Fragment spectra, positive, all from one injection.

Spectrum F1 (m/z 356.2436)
dominant, > 50 %: m/z 356.244 [C19H34NO5+ (precursor)]
major, 20–50 %: m/z 85.029 [C4H5O2+]; 135.117 [C10H15+]; 153.128 [C10H17O+]
minor, 5–20 %: m/z 60.081 [C3H10N+]; 67.055 [C5H7+]; 69.070 [C5H9+]; 79.055 [C6H7+]; 81.070 [C6H9+]; 93.070 [C7H9+]; 97.065 [C6H9O+]; 107.086 [C8H11+]; 109.101 [C8H13+]; 144.102 [C7H14NO2+]
trace, ≤ 5 %: m/z 57.070 [C4H9+]; 83.049 [C5H7O+]; 85.065 [C5H9O+]; 95.086 [C7H11+]; 111.081 [C7H11O+]; 151.112 [C10H15O+]; 177.128 [C12H17O+]; 195.138 [C12H19O2+]
-> Level 3: CAR 12:2;O | C19H33NO5 | [M+H]+. tR 3.6 min.

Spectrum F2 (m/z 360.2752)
dominant, > 50 %: m/z 85.029 [C4H5O2+]; 360.275 [C19H38NO5+ (precursor)]
minor, 5–20 %: m/z 60.081 [C3H10N+]; 81.070 [C6H9+]; 121.101 [C9H13+]; 163.148 [C12H19+]; 181.159 [C12H21O+]; 283.191 [C16H27O4+ loss of C3H11NO]
trace, ≤ 5 %: m/z 69.070; 83.086; 86.032; 93.070; 95.086 [C7H11+]; 97.065; 97.101; 103.039; 107.086; 111.081; 144.102; 199.169 [C12H23O2+]; 267.175; 285.185
-> Fragments are those of a acylcarnitine. Mass fits CAR 12:0;O, C19H37NO5, as [M+H]+. The places of the oxygens and of any double bond are not determined. tR 3.6 min.

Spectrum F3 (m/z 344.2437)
dominant, > 50 %: m/z 344.244 [C18H34NO5+ (precursor)]
major, 20–50 %: m/z 57.070 [C4H9+]; 60.081 [C3H10N+]; 71.086 [C5H11+]; 85.029 [C4H5O2+]
minor, 5–20 %: m/z 113.133 [C8H17+]; 123.117 [C9H15+]; 141.127 [C9H17O+]; 144.102 [C7H14NO2+]
trace, ≤ 5 %: m/z 72.089; 81.070 [C6H9+]; 145.050 [C6H9O4+]; 148.076 [C9H10NO+]; 162.113 [C7H16NO3+]; 164.071 [C9H10NO2+]; 183.138; 201.149 [C11H21O3+]; 241.134; 273.148; 285.124; 285.170 [C15H25O5+ loss of C3H9N]; 291.159
-> acylcarnitine; CAR 11:1;O; C18H33NO5; [M+H]+. The places of the oxygens and of any double bond are not determined. tR 3.7 min.

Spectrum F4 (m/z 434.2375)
dominant, > 50 %: m/z 205.159 [C14H21O+]; 223.170 [C14H23O2+]
major, 20–50 %: m/z 93.070 [C7H9+]; 95.086 [C7H11+]; 107.086 [C8H11+]; 121.101 [C9H13+]; 163.148 [C12H19+]; 177.164 [C13H21+]; 187.148 [C14H19+]
minor, 5–20 %: m/z 67.055 [C5H7+]; 81.070 [C6H9+]; 109.101 [C8H13+]; 123.117 [C9H15+]; 131.086 [C10H11+]; 135.081 [C9H11O+]; 135.117 [C10H15+]; 145.101 [C11H13+]; 149.096 [C10H13O+]; 153.091 [C9H13O2+]; 161.133 [C12H17+]; 167.107 [C10H15O2+]; 241.180 [C14H25O3+]
-> C20H36NO9+; most likely C20H32O9 as [M+NH4]+. No structure assigned. (p = 0.99). tR 3.7 min.

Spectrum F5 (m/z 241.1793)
dominant, > 50 %: m/z 81.070 [C6H9+]; 93.070 [C7H9+]; 95.086 [C7H11+]; 107.086 [C8H11+]; 121.101 [C9H13+]; 177.164 [C13H21+ loss of CH2O2 + H2O]
major, 20–50 %: m/z 55.055 [C4H7+]; 67.055 [C5H7+]; 69.070 [C5H9+]; 79.054 [C6H7+]; 83.086 [C6H11+]; 109.101 [C8H13+]; 131.086 [C10H11+]; 135.081; 135.117 [C10H15+]; 145.101 [C11H13+ loss of C3H12O3]; 159.117 [C12H15+ loss of C2H10O3]; 163.149 [C12H19+ loss of C2H6O3]; 187.149 [C14H19+ loss of 3 H2O]; 205.123; 205.159 [C14H21O+ loss of 2 H2O]; 223.169 [C14H23O2+ loss of H2O]
-> Ion formula C14H25O3+; adduct and structure open. (p = 0.99). tR 3.7 min.

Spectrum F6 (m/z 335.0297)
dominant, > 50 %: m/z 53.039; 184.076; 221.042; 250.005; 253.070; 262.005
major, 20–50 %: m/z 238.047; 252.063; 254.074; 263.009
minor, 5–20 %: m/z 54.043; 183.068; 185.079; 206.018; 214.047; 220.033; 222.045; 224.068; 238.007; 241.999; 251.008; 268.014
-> No annotation. tR 3.8 min.

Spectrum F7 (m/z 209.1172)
dominant, > 50 %: m/z 209.117 [C12H17O3+ (precursor)]
major, 20–50 %: m/z 139.039 [C7H7O3+ loss of C5H10]; 153.055 [C8H9O3+ loss of C4H8]
minor, 5–20 %: m/z 57.070 [C4H9+]; 135.044 [C8H7O2+ loss of C4H10O]
trace, ≤ 5 %: m/z 69.070; 79.054; 81.070; 84.960; 85.065; 93.070; 107.049; 107.086; 121.028 [C7H5O2+ loss of C5H12O]; 121.101; 140.043; 145.101; 149.060; 149.096; 154.058; 163.112; 191.107
-> Ion formula C12H17O3+; adduct and structure open. (p = 1.00). tR 3.8 min.

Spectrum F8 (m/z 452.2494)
dominant, > 50 %: m/z 223.170 [C14H23O2+]
major, 20–50 %: m/z 187.148 [C14H19+]; 205.159 [C14H21O+]; 259.192 [C14H27O4+]
minor, 5–20 %: m/z 95.086 [C7H11+]; 107.086 [C8H11+]; 109.101 [C8H13+]; 121.101 [C9H13+]; 153.091 [C9H13O2+]; 163.148 [C12H19+]; 167.107 [C10H15O2+]; 177.164 [C13H21+]
trace, ≤ 5 %: m/z 81.070 [C6H9+]; 85.029 [C4H5O2+]; 93.070; 135.081 [C9H11O+]; 141.018; 149.096 [C10H13O+]; 224.173; 241.180 [C14H25O3+]; 275.162; 447.347
-> C20H38NO10+; most likely C20H34O10 as [M+NH4]+. No structure assigned. (p = 0.99). tR 3.9 min.

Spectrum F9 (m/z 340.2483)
dominant, > 50 %: m/z 85.029 [C4H5O2+]; 340.249 [C19H34NO4+ (precursor)]
minor, 5–20 %: m/z 60.081 [C3H10N+]; 95.086 [C7H11+]; 161.133 [C12H17+]; 179.143 [C12H19O+]; 281.175 [C16H25O4+ loss of C3H9N]
trace, ≤ 5 %: m/z 81.070; 86.032; 93.070; 105.070; 119.086; 133.101; 135.117; 137.133 [C10H17+]; 144.102; 157.050; 179.107; 197.117; 262.180; 280.190; 281.139
-> Level 3: CAR 12:2 | C19H33NO4 | [M+H]+. tR 4.0 min.

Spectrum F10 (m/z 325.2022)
dominant, > 50 %: m/z 130.050; 271.169 [C18H23O2+ loss of 3 H2O]; 289.180 [C18H25O3+ loss of 2 H2O]; 307.190 [C18H27O4+ loss of H2O]
major, 20–50 %: m/z 81.070 [C6H9+]; 85.029 [C4H5O2+]; 93.070 [C7H9+]; 95.086 [C7H11+]; 99.044 [C5H7O2+]; 105.070 [C8H9+]; 119.085 [C9H11+]; 121.101 [C9H13+]; 129.066; 131.086 [C10H11+]; 133.101 [C10H13+]; 145.101 [C11H13+]; 147.077; 161.133 [C12H17+]; 225.165 [C17H21+]; 243.175 [C17H23O+ loss of CH6O4]; 253.159 [C18H21O+ loss of H8O4]; 261.185 [C17H25O2+ loss of CH2O2 + H2O]
-> Ion formula C18H29O5+; adduct and structure open. (p = 0.99). tR 4.0 min.

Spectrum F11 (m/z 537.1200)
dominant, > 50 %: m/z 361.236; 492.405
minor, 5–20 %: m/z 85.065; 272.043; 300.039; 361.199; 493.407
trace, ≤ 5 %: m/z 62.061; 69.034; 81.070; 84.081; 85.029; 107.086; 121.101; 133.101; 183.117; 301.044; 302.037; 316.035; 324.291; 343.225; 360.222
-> No annotation. tR 4.0 min.

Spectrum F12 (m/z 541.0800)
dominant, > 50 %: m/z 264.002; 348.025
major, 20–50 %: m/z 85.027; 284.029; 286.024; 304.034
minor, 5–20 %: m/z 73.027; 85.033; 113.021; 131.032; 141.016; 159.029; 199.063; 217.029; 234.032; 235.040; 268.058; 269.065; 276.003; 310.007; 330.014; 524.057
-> Unassigned. tR 4.1 min.

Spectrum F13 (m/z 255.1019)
dominant, > 50 %: m/z 105.034 [C7H5O+]; 209.096 [C15H13O+ loss of CH2O2]
minor, 5–20 %: m/z 177.055 [C10H9O3+ loss of C6H6]; 194.073; 210.100; 219.138; 237.149; 255.102 [C16H15O3+ (precursor)]
trace, ≤ 5 %: m/z 69.070; 81.070; 95.049; 95.086; 105.070; 107.086; 109.101; 121.101; 131.049 [C9H7O+]; 135.080; 135.117; 173.133; 191.143; 201.128
-> C16H14O3, [M+H]+: Ketoprofen or an isomer (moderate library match). CC(C(=O)O)c1cccc(C(=O)c2ccccc2)c1. Belongs to Benzenoids / Benzene and substituted derivatives. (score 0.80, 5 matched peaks). tR 4.1 min.

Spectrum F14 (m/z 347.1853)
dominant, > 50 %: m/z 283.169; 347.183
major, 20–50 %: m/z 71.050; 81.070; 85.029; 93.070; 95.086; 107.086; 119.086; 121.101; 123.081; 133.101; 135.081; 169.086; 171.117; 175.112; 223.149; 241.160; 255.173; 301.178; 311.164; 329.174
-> Unknown. tR 4.1 min.

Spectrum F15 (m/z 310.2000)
dominant, > 50 %: m/z 85.029 [C4H5O2+]
major, 20–50 %: m/z 310.201 [C17H28NO4+ (precursor)]
minor, 5–20 %: m/z 60.081 [C3H10N+]; 81.070 [C6H9+]; 93.070 [C7H9+]; 95.086 [C7H11+]; 105.070 [C8H9+]; 107.086 [C8H11+]; 109.101 [C8H13+]; 121.101 [C9H13+]; 131.085 [C10H11+]; 145.101 [C11H13+]; 149.096 [C10H13O+]; 149.133 [C11H17+]; 251.128 [C14H19O4+ loss of C3H9N]
trace, ≤ 5 %: m/z 67.055 [C5H7+]; 79.055 [C6H7+]; 135.117; 190.986; 273.185; 291.196; 293.212
-> CAR 10:3, C17H27NO4, [M+H]+; acylcarnitine by its class-specific fragments. Double-bond position and branching are not determined. tR 4.1 min.

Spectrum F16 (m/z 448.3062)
dominant, > 50 %: m/z 309.257 [C23H33+]; 355.263 [C24H35O2+ loss of C2H7NO3]
major, 20–50 %: m/z 145.101 [C11H13+]; 337.252 [C24H33O+]; 430.295 [C26H40NO4+ loss of H2O]; 448.306 [C26H42NO5+ (precursor)]
minor, 5–20 %: m/z 76.040 [C2H6NO2+]; 95.086 [C7H11+]; 107.086 [C8H11+]; 147.117 [C11H15+]; 149.133 [C11H17+]; 159.117 [C12H15+]; 161.133 [C12H17+]; 199.148 [C15H19+]; 201.164 [C15H21+]; 213.164 [C16H21+]; 215.180 [C16H23+]; 245.153 [C16H21O2+]; 310.260; 319.242 [C24H31+]; 373.274 [C24H37O3+ loss of C2H5NO2]; 412.285 [C26H38NO3+ loss of 2 H2O]
-> Ion formula C26H42NO5+; adduct and structure open. (p = 1.00). tR 4.1 min.

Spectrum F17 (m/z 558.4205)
dominant, > 50 %: m/z 59.050 [C3H7O+]
major, 20–50 %: m/z 117.091 [C6H13O2+]
minor, 5–20 %: m/z 57.034 [C3H5O+]; 175.133 [C9H19O3+]
trace, ≤ 5 %: m/z 60.053; 99.081; 101.096; 115.075; 233.175 [C12H25O4+]; 447.347
-> C27H56O10, seen as [M+NH4]+; assigned to PPG (9), CC(O)COC(C)COC(C)COC(C)COC(C)COC(C)COC(C)COC(C)COC(C)CO. Likely class: Organooxygen compounds. (p = 0.97). tR 4.2 min.
Structure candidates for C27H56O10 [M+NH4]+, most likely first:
  PPG (9), CC(O)COC(C)COC(C)COC(C)COC(C)COC(C)COC(C)COC(C)COC(C)CO: 0.97
  something else: 0.03

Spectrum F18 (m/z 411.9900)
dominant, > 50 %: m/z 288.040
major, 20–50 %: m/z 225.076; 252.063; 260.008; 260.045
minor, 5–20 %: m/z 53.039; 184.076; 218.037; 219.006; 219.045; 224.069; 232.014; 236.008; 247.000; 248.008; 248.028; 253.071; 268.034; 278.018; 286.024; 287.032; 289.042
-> Unknown. tR 4.2 min.

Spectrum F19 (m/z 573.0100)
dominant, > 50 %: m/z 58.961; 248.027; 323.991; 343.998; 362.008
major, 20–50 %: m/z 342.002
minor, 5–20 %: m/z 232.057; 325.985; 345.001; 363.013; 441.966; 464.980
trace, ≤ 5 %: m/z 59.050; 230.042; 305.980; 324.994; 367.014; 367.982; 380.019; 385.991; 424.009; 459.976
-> Unassigned. tR 4.2 min.

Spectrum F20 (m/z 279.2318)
dominant, > 50 %: m/z 67.055 [C5H7+]; 81.070 [C6H9+]; 95.086 [C7H11+]; 109.101 [C8H13+]; 279.232 [C18H31O2+ (precursor)]
major, 20–50 %: m/z 69.070 [C5H9+]; 79.055 [C6H7+]; 93.070 [C7H9+]; 107.086 [C8H11+]; 121.101 [C9H13+]; 123.117 [C9H15+]; 133.101 [C10H13+]; 135.117 [C10H15+]; 151.112 [C10H15O+]; 165.091 [C10H13O2+]; 183.138 [C11H19O2+ loss of C7H12]
minor, 5–20 %: m/z 83.086 [C6H11+]; 131.086 [C10H11+]; 137.133 [C10H17+]; 159.117; 261.189; 261.221 [C18H29O+ loss of H2O]
-> Ion formula C18H31O2+; adduct and structure open. (p = 1.00). tR 4.2 min.

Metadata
Organism: Homo sapiens
Instrument: Q Exactive
Preparation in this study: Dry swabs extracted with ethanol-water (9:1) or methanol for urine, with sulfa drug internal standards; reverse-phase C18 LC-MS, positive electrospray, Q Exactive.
Run details: method: C18 positive ESI, Q Exactive; extract: methanol; material: urine; clinical group: healthy
Project: Amerindians UrbanizationGradient
